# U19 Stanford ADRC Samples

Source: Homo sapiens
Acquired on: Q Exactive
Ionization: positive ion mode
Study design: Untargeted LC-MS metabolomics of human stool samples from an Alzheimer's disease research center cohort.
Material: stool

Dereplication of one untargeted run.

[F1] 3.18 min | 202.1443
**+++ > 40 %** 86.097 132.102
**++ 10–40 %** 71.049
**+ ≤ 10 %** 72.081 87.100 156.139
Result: Likely formula C10H19NO3 ([M+H]+, ion C10H20NO3+). Likely class: Carboxylic acids and derivatives. Estimated probability 1.00.
Peak assignments: 71.049 C4H7O+ | 72.081 C4H10N+ | 86.097 C5H12N+ | 132.102 C6H14NO2+ loss of C4H6O | 156.139 C9H18NO+ loss of CH2O2

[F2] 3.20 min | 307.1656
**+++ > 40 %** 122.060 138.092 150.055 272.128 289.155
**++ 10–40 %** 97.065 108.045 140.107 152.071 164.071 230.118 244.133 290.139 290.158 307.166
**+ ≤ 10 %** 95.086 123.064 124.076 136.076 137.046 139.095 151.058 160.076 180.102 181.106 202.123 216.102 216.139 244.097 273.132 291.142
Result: Composition C16H23N2O4+; not identified further. Estimated probability 0.98.
Peak assignments: 95.086 C7H11+ | 97.065 C6H9O+ | 108.045 C6H6NO+ | 122.060 C7H8NO+ | 124.076 C7H10NO+ | 136.076 C8H10NO+ | 138.092 C8H12NO+ | 140.107 C8H14NO+ | 150.055 C8H8NO2+ | 152.071 C8H10NO2+ | 160.076 C10H10NO+ | 164.071 C9H10NO2+ | 180.102 C10H14NO2+ | 202.123 C13H16NO+ | 216.102 C13H14NO2+ loss of C3H9NO2 | 216.139 C14H18NO+ loss of C2H5NO3 | 230.118 C14H16NO2+ loss of C2H7NO2 | 244.097 C14H14NO3+ loss of C2H9NO | 244.133 C15H18NO2+ loss of CH5NO2 | 272.128 C16H18NO3+ loss of H2O + NH3 | 289.155 C16H21N2O3+ loss of H2O | 290.139 C16H20NO4+ loss of NH3 | 307.166 C16H23N2O4+ (precursor)

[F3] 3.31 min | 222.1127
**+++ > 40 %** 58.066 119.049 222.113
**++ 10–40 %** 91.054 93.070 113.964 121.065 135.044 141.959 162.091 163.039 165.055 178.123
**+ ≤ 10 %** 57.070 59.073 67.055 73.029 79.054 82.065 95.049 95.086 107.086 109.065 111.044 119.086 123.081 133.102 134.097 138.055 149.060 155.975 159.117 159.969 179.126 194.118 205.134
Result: Composition C12H16NO3+; not identified further. Estimated probability 0.97.
Peak assignments: 57.070 C4H9+ | 58.066 C3H8N+ | 67.055 C5H7+ | 73.029 C3H5O2+ | 79.054 C6H7+ | 82.065 C5H8N+ | 91.054 C7H7+ | 93.070 C7H9+ | 95.049 C6H7O+ | 95.086 C7H11+ | 107.086 C8H11+ | 109.065 C7H9O+ | 111.044 C6H7O2+ | 119.049 C8H7O+ | 119.086 C9H11+ | 121.065 C8H9O+ | 123.081 C8H11O+ loss of C4H5NO2 | 133.102 C10H13+ loss of C2H3NO3 | 134.097 C9H12N+ loss of C3H4O3 | 135.044 C8H7O2+ loss of C4H9NO | 138.055 C7H8NO2+ loss of C5H8O | 149.060 C9H9O2+ loss of C3H7NO | 162.091 C10H12NO+ loss of C2H4O2 | 163.039 C9H7O3+ loss of C3H9N | 165.055 C9H9O3+ loss of C3H7N | 178.123 C11H16NO+ loss of CO2 | 194.118 C11H16NO2+ loss of CO | 222.113 C12H16NO3+ (precursor)

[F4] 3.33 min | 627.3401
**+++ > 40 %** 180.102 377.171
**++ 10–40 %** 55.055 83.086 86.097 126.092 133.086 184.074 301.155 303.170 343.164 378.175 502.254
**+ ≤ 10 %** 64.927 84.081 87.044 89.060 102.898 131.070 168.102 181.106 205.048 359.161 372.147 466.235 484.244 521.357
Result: Likely formula C33H46N4O8 ([M+H]+, ion C33H47N4O8+). Likely class: Tetrapyrroles and derivatives. Estimated probability 0.94.
Peak assignments: 55.055 C4H7+ | 83.086 C6H11+ | 84.081 C5H10N+ | 86.097 C5H12N+ | 87.044 C4H7O2+ | 126.092 C7H12NO+ | 131.070 C6H11O3+ | 168.102 C9H14NO2+ | 180.102 C10H14NO2+ | 301.155 C17H21N2O3+ | 303.170 C17H23N2O3+ | 343.164 C16H25NO7+• | 359.161 C19H23N2O5+ | 377.171 C19H25N2O6+ | 466.235 C26H32N3O5+ | 484.244 C26H34N3O6+ | 502.254 C26H36N3O7+

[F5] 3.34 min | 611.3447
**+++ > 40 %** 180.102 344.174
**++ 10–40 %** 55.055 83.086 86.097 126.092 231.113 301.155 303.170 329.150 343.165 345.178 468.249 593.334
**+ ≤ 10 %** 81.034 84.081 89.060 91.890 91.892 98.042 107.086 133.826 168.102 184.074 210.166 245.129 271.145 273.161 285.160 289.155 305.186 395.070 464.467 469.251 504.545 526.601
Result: Likely formula C33H46N4O7 ([M+H]+, ion C33H47N4O7+). Likely class: Tetrapyrroles and derivatives. Estimated probability 0.92.
Peak assignments: 55.055 C4H7+ | 81.034 C5H5O+ | 83.086 C6H11+ | 84.081 C5H10N+ | 86.097 C5H12N+ | 107.086 C8H11+ | 126.092 C7H12NO+ | 168.102 C9H14NO2+ | 180.102 C10H14NO2+ | 231.113 C13H15N2O2+ | 245.129 C14H17N2O2+ | 271.145 C16H19N2O2+ | 273.161 C16H21N2O2+ | 285.160 C17H21N2O2+ | 289.155 C16H21N2O3+ | 301.155 C17H21N2O3+ | 303.170 C17H23N2O3+ | 305.186 C17H25N2O3+ | 329.150 C18H21N2O4+ | 343.165 C19H23N2O4+ | 344.174 C19H24N2O4+• | 468.249 C26H34N3O5+ | 593.334 C33H45N4O6+ loss of H2O

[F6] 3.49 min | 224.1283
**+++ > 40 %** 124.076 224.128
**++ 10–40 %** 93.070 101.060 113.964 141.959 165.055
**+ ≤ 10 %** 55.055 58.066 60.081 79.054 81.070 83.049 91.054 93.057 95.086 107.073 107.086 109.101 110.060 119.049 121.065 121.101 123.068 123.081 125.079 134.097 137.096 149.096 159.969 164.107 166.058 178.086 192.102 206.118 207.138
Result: Composition C12H18NO3+; not identified further. Estimated probability 1.00.
Peak assignments: 55.055 C4H7+ | 58.066 C3H8N+ | 60.081 C3H10N+ | 79.054 C6H7+ | 81.070 C6H9+ | 83.049 C5H7O+ | 91.054 C7H7+ | 93.057 C6H7N+• | 93.070 C7H9+ | 95.086 C7H11+ | 101.060 C5H9O2+ | 107.086 C8H11+ | 109.101 C8H13+ | 110.060 C6H8NO+ | 119.049 C8H7O+ | 121.065 C8H9O+ | 121.101 C9H13+ | 123.081 C8H11O+ | 124.076 C7H10NO+ | 134.097 C9H12N+ loss of C3H6O3 | 137.096 C9H13O+ loss of C3H5NO2 | 149.096 C10H13O+ loss of C2H5NO2 | 164.107 C10H14NO+ loss of C2H4O2 | 165.055 C9H9O3+ loss of C3H9N | 178.086 C10H12NO2+ loss of C2H6O | 192.102 C11H14NO2+ loss of CH4O | 206.118 C12H16NO2+ loss of H2O | 224.128 C12H18NO3+ (precursor)

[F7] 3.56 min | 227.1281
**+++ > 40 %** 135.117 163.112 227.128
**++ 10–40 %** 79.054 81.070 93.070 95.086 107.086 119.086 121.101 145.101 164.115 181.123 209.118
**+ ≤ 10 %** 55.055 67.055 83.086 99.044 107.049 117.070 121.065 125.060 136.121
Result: Composition C12H19O4+; not identified further. Estimated probability 1.00.
Peak assignments: 55.055 C4H7+ | 67.055 C5H7+ | 79.054 C6H7+ | 81.070 C6H9+ | 83.086 C6H11+ | 93.070 C7H9+ | 95.086 C7H11+ | 99.044 C5H7O2+ | 107.049 C7H7O+ | 107.086 C8H11+ | 117.070 C9H9+ | 119.086 C9H11+ | 121.065 C8H9O+ | 121.101 C9H13+ | 125.060 C7H9O2+ | 135.117 C10H15+ loss of C2H4O4 | 145.101 C11H13+ loss of CH6O4 | 163.112 C11H15O+ loss of CH2O2 + H2O | 181.123 C11H17O2+ loss of CH2O2 | 209.118 C12H17O3+ loss of H2O | 227.128 C12H19O4+ (precursor)

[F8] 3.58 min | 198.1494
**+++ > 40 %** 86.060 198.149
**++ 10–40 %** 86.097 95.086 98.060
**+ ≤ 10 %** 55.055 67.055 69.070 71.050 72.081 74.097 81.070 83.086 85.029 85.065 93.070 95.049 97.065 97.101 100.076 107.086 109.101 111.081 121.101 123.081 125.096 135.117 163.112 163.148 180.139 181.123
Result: Composition C11H20NO2+; not identified further. Estimated probability 0.99.
Peak assignments: 55.055 C4H7+ | 67.055 C5H7+ | 69.070 C5H9+ | 71.050 C4H7O+ | 72.081 C4H10N+ | 74.097 C4H12N+ | 81.070 C6H9+ | 83.086 C6H11+ | 85.029 C4H5O2+ | 85.065 C5H9O+ | 86.060 C4H8NO+ | 86.097 C5H12N+ | 93.070 C7H9+ | 95.049 C6H7O+ | 95.086 C7H11+ | 97.065 C6H9O+ | 97.101 C7H13+ | 98.060 C5H8NO+ | 100.076 C5H10NO+ loss of C6H10O | 107.086 C8H11+ loss of C3H9NO2 | 109.101 C8H13+ loss of C3H7NO2 | 111.081 C7H11O+ loss of C4H9NO | 121.101 C9H13+ loss of C2H7NO2 | 123.081 C8H11O+ loss of C3H9NO | 125.096 C8H13O+ loss of C3H7NO | 135.117 C10H15+ loss of CH5NO2 | 163.112 C11H15O+ loss of H2O + NH3 | 180.139 C11H18NO+ loss of H2O | 181.123 C11H17O2+ loss of NH3 | 198.149 C11H20NO2+ (precursor)

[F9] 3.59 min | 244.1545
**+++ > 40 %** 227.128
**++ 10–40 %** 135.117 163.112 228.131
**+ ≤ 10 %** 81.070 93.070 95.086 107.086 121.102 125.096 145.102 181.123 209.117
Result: Composition C12H22NO4+; not identified further. Estimated probability 1.00.
Peak assignments: 81.070 C6H9+ | 93.070 C7H9+ | 95.086 C7H11+ | 107.086 C8H11+ | 121.102 C9H13+ | 125.096 C8H13O+ | 135.117 C10H15+ | 145.102 C11H13+ loss of CH9NO4 | 163.112 C11H15O+ loss of CH7NO3 | 181.123 C11H17O2+ loss of CH5NO2 | 209.117 C12H17O3+ loss of H2O + NH3 | 227.128 C12H19O4+ loss of NH3

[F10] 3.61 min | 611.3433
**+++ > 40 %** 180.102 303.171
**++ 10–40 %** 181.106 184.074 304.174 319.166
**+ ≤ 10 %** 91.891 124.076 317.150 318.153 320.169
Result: Composition C33H47N4O7+; not identified further. Likely class: Tetrapyrroles and derivatives. Estimated probability 0.93.
Peak assignments: 124.076 C7H10NO+ | 180.102 C10H14NO2+ | 303.171 C17H23N2O3+ | 317.150 C17H21N2O4+ | 319.166 C17H23N2O4+

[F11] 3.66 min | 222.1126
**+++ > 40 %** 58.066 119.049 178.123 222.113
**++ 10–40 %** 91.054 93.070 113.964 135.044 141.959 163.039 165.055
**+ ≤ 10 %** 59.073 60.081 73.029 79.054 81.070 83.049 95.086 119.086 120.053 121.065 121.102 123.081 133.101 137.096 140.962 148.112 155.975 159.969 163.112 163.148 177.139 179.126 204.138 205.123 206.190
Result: Composition C12H16NO3+; not identified further. Estimated probability 1.00.
Peak assignments: 58.066 C3H8N+ | 60.081 C3H10N+ | 73.029 C3H5O2+ | 79.054 C6H7+ | 81.070 C6H9+ | 83.049 C5H7O+ | 91.054 C7H7+ | 93.070 C7H9+ | 95.086 C7H11+ | 119.049 C8H7O+ | 119.086 C9H11+ | 121.065 C8H9O+ | 121.102 C9H13+ | 123.081 C8H11O+ loss of C4H5NO2 | 133.101 C10H13+ loss of C2H3NO3 | 135.044 C8H7O2+ loss of C4H9NO | 137.096 C9H13O+ loss of C3H3NO2 | 148.112 C10H14N+ loss of C2H2O3 | 163.039 C9H7O3+ loss of C3H9N | 163.112 C11H15O+ loss of CHNO2 | 165.055 C9H9O3+ loss of C3H7N | 178.123 C11H16NO+ loss of CO2 | 222.113 C12H16NO3+ (precursor)

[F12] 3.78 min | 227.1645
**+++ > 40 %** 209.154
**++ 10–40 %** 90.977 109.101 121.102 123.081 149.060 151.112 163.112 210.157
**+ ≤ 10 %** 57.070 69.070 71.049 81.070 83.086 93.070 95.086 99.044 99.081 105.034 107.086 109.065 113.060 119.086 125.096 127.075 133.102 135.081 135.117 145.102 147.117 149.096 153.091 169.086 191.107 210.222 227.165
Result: Likely formula C13H22O3 ([M+H]+, ion C13H23O3+). Estimated probability 0.97.
Peak assignments: 57.070 C4H9+ | 69.070 C5H9+ | 71.049 C4H7O+ | 81.070 C6H9+ | 83.086 C6H11+ | 93.070 C7H9+ | 95.086 C7H11+ | 99.044 C5H7O2+ | 99.081 C6H11O+ | 105.034 C7H5O+ | 107.086 C8H11+ | 109.065 C7H9O+ | 109.101 C8H13+ | 113.060 C6H9O2+ | 119.086 C9H11+ | 121.102 C9H13+ | 123.081 C8H11O+ | 125.096 C8H13O+ | 127.075 C7H11O2+ | 133.102 C10H13+ loss of C3H10O3 | 135.117 C10H15+ loss of C3H8O3 | 145.102 C11H13+ loss of C2H10O3 | 147.117 C11H15+ loss of C2H8O3 | 149.096 C10H13O+ loss of C3H10O2 | 151.112 C10H15O+ loss of C3H8O2 | 153.091 C9H13O2+ loss of C4H10O | 163.112 C11H15O+ loss of C2H8O2 | 169.086 C9H13O3+ loss of C4H10 | 209.154 C13H21O2+ loss of H2O | 227.165 C13H23O3+ (precursor)
